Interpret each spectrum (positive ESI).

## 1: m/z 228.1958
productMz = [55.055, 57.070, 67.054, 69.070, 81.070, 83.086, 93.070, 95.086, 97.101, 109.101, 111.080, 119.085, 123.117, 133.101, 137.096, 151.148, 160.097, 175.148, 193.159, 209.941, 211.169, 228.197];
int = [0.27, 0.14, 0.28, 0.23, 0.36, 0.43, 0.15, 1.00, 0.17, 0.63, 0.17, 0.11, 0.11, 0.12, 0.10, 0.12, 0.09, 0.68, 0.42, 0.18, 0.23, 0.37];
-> Composition C13H26NO2+; not identified further. RT 981 s. Energy setting: 30.
Fragment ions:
- 228.197 C13H26NO2+ (precursor)
- 211.169 C13H23O2+ loss of NH3
- 193.159 C13H21O+ loss of H2O + NH3
- 175.148 C13H19+ loss of 2 H2O + NH3
- 151.148 C11H19+ loss of C2H7NO2
- 133.101 C10H13+ loss of C3H13NO2
- 123.117 C9H15+
- 119.085 C9H11+
- 111.080 C7H11O+
- 109.101 C8H13+
- 97.101 C7H13+
- 95.086 C7H11+
- 93.070 C7H9+
- 83.086 C6H11+
- 81.070 C6H9+
- 69.070 C5H9+
- 67.054 C5H7+
- 57.070 C4H9+
- 55.055 C4H7+

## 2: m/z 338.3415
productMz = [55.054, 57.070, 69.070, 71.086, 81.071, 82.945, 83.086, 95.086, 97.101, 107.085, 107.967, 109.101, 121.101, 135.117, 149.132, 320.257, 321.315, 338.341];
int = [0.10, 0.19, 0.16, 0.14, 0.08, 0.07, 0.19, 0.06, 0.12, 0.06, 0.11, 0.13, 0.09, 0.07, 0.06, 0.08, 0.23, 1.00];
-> Composition C22H44NO+; not identified further. RT 981 s. Energy setting: 30.
Fragment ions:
- 338.341 C22H44NO+ (precursor)
- 321.315 C22H41O+ loss of NH3
- 149.132 C11H17+
- 135.117 C10H15+
- 121.101 C9H13+
- 109.101 C8H13+
- 107.085 C8H11+
- 97.101 C7H13+
- 95.086 C7H11+
- 83.086 C6H11+
- 81.071 C6H9+
- 71.086 C5H11+
- 69.070 C5H9+
- 57.070 C4H9+
- 55.054 C4H7+

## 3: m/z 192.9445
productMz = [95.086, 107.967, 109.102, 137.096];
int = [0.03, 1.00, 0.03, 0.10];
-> Not annotated. RT 981 s. Energy setting: 30.

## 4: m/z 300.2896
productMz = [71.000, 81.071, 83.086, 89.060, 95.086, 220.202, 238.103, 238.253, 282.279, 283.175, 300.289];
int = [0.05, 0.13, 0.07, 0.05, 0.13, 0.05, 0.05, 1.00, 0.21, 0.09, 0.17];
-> Composition C18H38NO2+; not identified further. RT 982 s. Energy setting: 30.
Fragment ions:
- 300.289 C18H38NO2+ (precursor)
- 282.279 C18H36NO+ loss of H2O
- 238.253 C16H32N+ loss of C2H6O2
- 95.086 C7H11+
- 83.086 C6H11+
- 81.071 C6H9+

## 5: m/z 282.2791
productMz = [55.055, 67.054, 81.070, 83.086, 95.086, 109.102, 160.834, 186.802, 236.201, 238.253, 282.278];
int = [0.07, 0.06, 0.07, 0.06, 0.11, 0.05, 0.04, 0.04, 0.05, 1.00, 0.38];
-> Composition C18H36NO+; not identified further. RT 983 s. Energy setting: 30.
Fragment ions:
- 282.278 C18H36NO+ (precursor)
- 238.253 C16H32N+ loss of C2H4O
- 109.102 C8H13+
- 95.086 C7H11+
- 83.086 C6H11+
- 81.070 C6H9+
- 67.054 C5H7+
- 55.055 C4H7+

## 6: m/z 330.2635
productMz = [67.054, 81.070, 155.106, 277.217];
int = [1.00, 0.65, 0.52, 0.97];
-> Composition C18H36NO4+; not identified further. RT 983 s. Energy setting: 30.
Fragment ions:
- 277.217 C18H29O2+ loss of 2 H2O + NH3
- 155.106 C9H15O2+
- 81.070 C6H9+
- 67.054 C5H7+

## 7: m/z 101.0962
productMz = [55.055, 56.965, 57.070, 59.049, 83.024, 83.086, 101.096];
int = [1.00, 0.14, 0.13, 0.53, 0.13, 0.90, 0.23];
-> Ion C6H13O+, likely [M+H]+ of C6H12O; structure open. RT 984 s. Energy setting: 30.
Fragment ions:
- 101.096 C6H13O+ (precursor)
- 83.086 C6H11+ loss of H2O
- 59.049 C3H7O+ loss of C3H6
- 57.070 C4H9+ loss of C2H4O
- 55.055 C4H7+ loss of C2H6O

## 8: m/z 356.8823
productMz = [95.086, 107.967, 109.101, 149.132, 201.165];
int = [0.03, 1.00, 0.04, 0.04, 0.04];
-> No confident match or formula. RT 984 s. Energy setting: 30.

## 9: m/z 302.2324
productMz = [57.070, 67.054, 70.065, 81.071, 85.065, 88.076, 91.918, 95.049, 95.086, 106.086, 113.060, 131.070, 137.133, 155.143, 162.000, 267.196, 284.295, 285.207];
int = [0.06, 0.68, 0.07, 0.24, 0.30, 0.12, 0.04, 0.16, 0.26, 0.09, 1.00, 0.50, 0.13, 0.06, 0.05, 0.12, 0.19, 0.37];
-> Composition C16H32NO4+; not identified further. RT 984 s. Energy setting: 30.
Fragment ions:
- 285.207 C16H29O4+ loss of NH3
- 267.196 C16H27O3+ loss of H2O + NH3
- 155.143 C10H19O+
- 137.133 C10H17+
- 131.070 C6H11O3+
- 113.060 C6H9O2+
- 95.086 C7H11+
- 95.049 C6H7O+
- 85.065 C5H9O+
- 81.071 C6H9+
- 67.054 C5H7+
- 57.070 C4H9+

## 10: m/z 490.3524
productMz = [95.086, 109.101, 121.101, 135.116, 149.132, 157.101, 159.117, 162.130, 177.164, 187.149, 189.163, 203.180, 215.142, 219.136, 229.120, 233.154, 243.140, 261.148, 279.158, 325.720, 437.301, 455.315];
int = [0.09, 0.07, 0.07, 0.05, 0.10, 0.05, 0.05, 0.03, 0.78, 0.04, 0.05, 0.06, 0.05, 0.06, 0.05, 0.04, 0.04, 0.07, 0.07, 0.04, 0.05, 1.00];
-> Ion C29H48NO5+, likely [M+NH4]+ of C29H44O5; structure open. RT 985 s. Energy setting: 30.
Fragment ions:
- 455.315 C29H43O4+ loss of H2O + NH3
- 261.148 C16H21O3+
- 233.154 C15H21O2+
- 203.180 C15H23+
- 189.163 C14H21+
- 187.149 C14H19+
- 177.164 C13H21+
- 159.117 C12H15+
- 157.101 C12H13+
- 149.132 C11H17+
- 121.101 C9H13+
- 109.101 C8H13+
- 95.086 C7H11+

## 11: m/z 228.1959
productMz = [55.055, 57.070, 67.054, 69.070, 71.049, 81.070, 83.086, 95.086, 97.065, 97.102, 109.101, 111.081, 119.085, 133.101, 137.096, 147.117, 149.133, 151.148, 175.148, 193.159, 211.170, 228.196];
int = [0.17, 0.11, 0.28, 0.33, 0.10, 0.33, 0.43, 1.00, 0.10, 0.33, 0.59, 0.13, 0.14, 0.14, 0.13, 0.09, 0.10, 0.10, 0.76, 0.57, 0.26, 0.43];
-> Composition C13H26NO2+; not identified further. Class: Fatty Acyls. RT 985 s. Energy setting: 30.
Fragment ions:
- 228.196 C13H26NO2+ (precursor)
- 211.170 C13H23O2+ loss of NH3
- 193.159 C13H21O+ loss of H2O + NH3
- 175.148 C13H19+ loss of 2 H2O + NH3
- 151.148 C11H19+ loss of C2H7NO2
- 149.133 C11H17+ loss of C2H9NO2
- 147.117 C11H15+ loss of C2H11NO2
- 133.101 C10H13+ loss of C3H13NO2
- 119.085 C9H11+
- 111.081 C7H11O+
- 109.101 C8H13+
- 97.102 C7H13+
- 97.065 C6H9O+
- 95.086 C7H11+
- 83.086 C6H11+
- 81.070 C6H9+
- 71.049 C4H7O+
- 69.070 C5H9+
- 67.054 C5H7+
- 57.070 C4H9+
- 55.055 C4H7+

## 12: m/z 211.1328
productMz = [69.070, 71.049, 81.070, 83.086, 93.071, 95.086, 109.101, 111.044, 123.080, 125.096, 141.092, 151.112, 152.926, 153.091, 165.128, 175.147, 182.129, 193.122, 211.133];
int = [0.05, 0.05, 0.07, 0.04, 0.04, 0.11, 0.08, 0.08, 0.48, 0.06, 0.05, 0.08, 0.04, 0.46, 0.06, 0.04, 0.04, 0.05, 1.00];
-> Composition C12H19O3+; not identified further. RT 985 s. Energy setting: 30.
Fragment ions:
- 211.133 C12H19O3+ (precursor)
- 193.122 C12H17O2+ loss of H2O
- 165.128 C11H17O+ loss of CH2O2
- 153.091 C9H13O2+ loss of C3H6O
- 151.112 C10H15O+ loss of C2H4O2
- 141.092 C8H13O2+ loss of C4H6O
- 125.096 C8H13O+ loss of C4H6O2
- 123.080 C8H11O+ loss of C4H8O2
- 111.044 C6H7O2+
- 109.101 C8H13+
- 95.086 C7H11+
- 93.071 C7H9+
- 83.086 C6H11+
- 81.070 C6H9+
- 71.049 C4H7O+
- 69.070 C5H9+

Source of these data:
Instrument: Thermo Q Exactive Orbitrap
Preparation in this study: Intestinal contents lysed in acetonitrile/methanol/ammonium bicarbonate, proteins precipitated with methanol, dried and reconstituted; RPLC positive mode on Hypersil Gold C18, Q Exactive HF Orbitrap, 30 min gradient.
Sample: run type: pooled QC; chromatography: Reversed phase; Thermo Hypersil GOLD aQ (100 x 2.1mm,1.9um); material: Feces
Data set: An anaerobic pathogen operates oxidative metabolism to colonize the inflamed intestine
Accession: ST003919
